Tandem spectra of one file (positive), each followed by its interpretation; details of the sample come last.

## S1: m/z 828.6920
[137.132,45]
[145.048,42]
[156.183,44]
[173.158,44]
[184.074,999]
[185.074,67]
[247.241,44]
[252.226,44]
[252.268,427] C17H34N+
[257.236,46]
[264.268,788] C18H34N+
[264.308,87]
[265.270,175]
[266.278,51]
[282.280,129] C18H36NO+
[292.296,78]
[366.381,55]
[384.386,218]
[385.396,60]
[618.613,200] C45H78+•
[619.624,67]
[630.617,699] C42H80NO2+
[631.616,187]
[632.622,160]
[633.638,118]
[634.634,51]
[648.630,425] C42H82NO3+
[648.709,51]
[649.627,216]
[650.631,71]
[690.651,49]
[748.687,55]
[810.677,363]
[811.687,153]
[812.698,64]
[826.664,52]
Call: C48H93NO9, [M+H]+: HexCer 42:1;O3 or an isomer (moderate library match). (hexosylceramide). Eluted at 11.5 min.

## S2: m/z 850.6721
[79.015,54]
[86.095,88]
[115.102,65]
[146.974,64]
[184.073,439]
[185.096,58] C13H13O+
[189.118,75]
[219.213,64]
[247.172,61]
[288.192,72]
[304.225,63] C19H30NO2+
[315.206,55] C17H32O3P+
[355.076,75]
[361.321,63]
[432.092,60]
[445.445,69]
[447.356,79]
[482.532,84]
[496.343,64]
[498.094,60]
[505.284,61]
[522.602,141]
[550.484,69] C34H64NO4+
[575.500,65] C37H67O4+
[589.473,68] C37H66O3P+
[616.400,79]
[667.628,63]
[715.999,58]
[721.477,139]
[721.514,55] C42H74O7P+
[788.684,55]
[792.599,85] C47H85O7P+•
[793.599,58] C46H84NO7P+•
[794.604,65] C46H85NO7P+ (loss of C4H8)
[848.661,57]
[850.670,999] precursor
Call: Lipid: PC O-42:5 (C50H92NO7P, [M+H]+). Only the total of carbons and double bonds is known. Eluted at 11.5 min.

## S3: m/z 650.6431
[95.089,47]
[96.051,46]
[121.063,44]
[136.121,46]
[179.141,50]
[197.120,45]
[198.104,60]
[215.824,46]
[215.976,44]
[252.267,162] C17H34N+
[253.270,81]
[264.178,57]
[264.204,48]
[264.268,999] C18H34N+
[265.270,239]
[266.286,91]
[266.321,46]
[277.227,70]
[280.243,47]
[282.278,150] C18H36NO+
[283.286,70]
[292.295,66]
[310.351,47]
[369.399,52]
[476.355,52]
[575.323,46]
[632.632,125] C42H82NO2+ (loss of H2O)
[633.648,58]
[634.658,47]
[642.255,46]
[646.623,54]
[647.437,53]
[647.507,72]
[647.623,69]
[648.614,69]
[648.682,51]
Call: Level 3: Cer 18:1;O2/24:0 | C42H83NO3 | [M+H]+. Eluted at 11.8 min.

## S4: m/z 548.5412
[83.084,165]
[101.071,292]
[102.069,151]
[108.110,165]
[139.116,168]
[215.115,158]
[252.278,223]
[253.267,160]
[254.282,251]
[255.232,146] C16H31O2+
[264.270,999] C18H34N+
[265.273,443]
[270.313,228]
[282.278,235] C18H36NO+
[283.280,208]
[289.192,160]
[292.307,144]
[298.347,216] C20H44N+
[329.315,146]
[421.119,199]
[435.291,144]
[452.487,177]
[474.284,146]
[492.555,204]
[492.563,192]
[508.552,283]
[519.575,160]
[530.558,170]
[534.559,256]
[545.246,149]
[545.455,153]
[545.539,163]
[546.467,182]
[546.536,283]
[546.571,144]
[546.867,151]
Call: [M+H-H2O]+ of Cer 18:1;O2/18:0, C36H71NO3 (rule-based lipid annotation). Double-bond positions are not determined. Eluted at 11.9 min.

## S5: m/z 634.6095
[96.081,100] C6H10N+
[101.071,105]
[105.070,108] C8H9+
[111.121,159]
[133.083,91]
[135.116,102] C10H15+
[143.083,106]
[144.134,91]
[149.127,100]
[209.147,94]
[247.243,96]
[250.252,250] C17H32N+
[250.291,162]
[252.268,240] C17H34N+
[253.256,88]
[262.249,143]
[264.268,999] C18H34N+
[265.271,455]
[266.274,91]
[266.327,88]
[268.302,418]
[282.279,307] C18H36NO+
[319.223,94]
[339.283,89]
[375.296,103]
[474.316,99]
[534.367,88]
[536.577,120] C36H74NO+ (loss of C5H6O2)
[587.432,88]
[600.604,94]
[618.602,99]
[619.654,96]
[631.490,116]
[631.575,91]
[631.632,108]
[632.603,262]
Call: Cer 18:1;O2/23:1, C41H79NO3, [M+H]+; ceramide by its class-specific fragments. Eluted at 12.3 min.

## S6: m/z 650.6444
[81.069,26]
[99.965,24]
[101.073,24]
[109.104,23]
[211.160,21]
[247.241,30]
[252.267,139] C17H34N+
[253.268,21]
[262.256,38]
[264.269,999] C18H34N+
[264.305,26]
[265.273,179]
[269.278,21]
[282.279,281] C18H36NO+
[283.283,80]
[292.300,31]
[321.202,21]
[364.343,21]
[368.393,23]
[483.523,21]
[612.605,22]
[616.608,22]
[617.615,23]
[630.615,44]
[632.636,29]
[633.635,39]
[634.613,29]
[647.625,26]
[648.605,31]
Call: ceramide; Cer 18:1;O2/24:0; C42H83NO3; [M+H]+. Eluted at 12.4 min.

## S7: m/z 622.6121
[86.097,116]
[106.085,111] C4H12NO2+
[116.074,102]
[117.070,114] C9H9+
[118.085,120] C5H12NO2+
[181.169,109]
[195.177,113]
[197.190,136] C13H25O+
[252.272,124]
[253.269,109]
[264.267,999] C18H34N+
[265.264,122]
[265.282,156]
[281.265,114]
[282.280,234] C18H36NO+
[282.333,140]
[286.176,102]
[295.270,105]
[319.320,136]
[319.967,107]
[339.288,310] C21H39O3+
[340.360,261]
[355.289,107]
[367.292,114]
[425.477,102]
[461.674,114]
[483.526,107]
[485.381,105]
[508.543,340] C34H70NO+
[520.584,133] C36H74N+
[531.381,111]
[549.551,107]
[605.603,173]
[619.601,113]
[620.565,156]
[622.611,113] precursor
Call: Cer 18:1;O2/22:0, C40H79NO3, [M+H]+; ceramide by its class-specific fragments. Eluted at 12.6 min.

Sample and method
Study organism: Pseudomonas aeruginosa group
Mass spectrometer: maXis
Health: cystic fibrosis
Material: sputum culture in artificial CF medium
Setting: pH 5.5
Dataset: WinCF pH Experiments
Keywords: cystic fibrosis
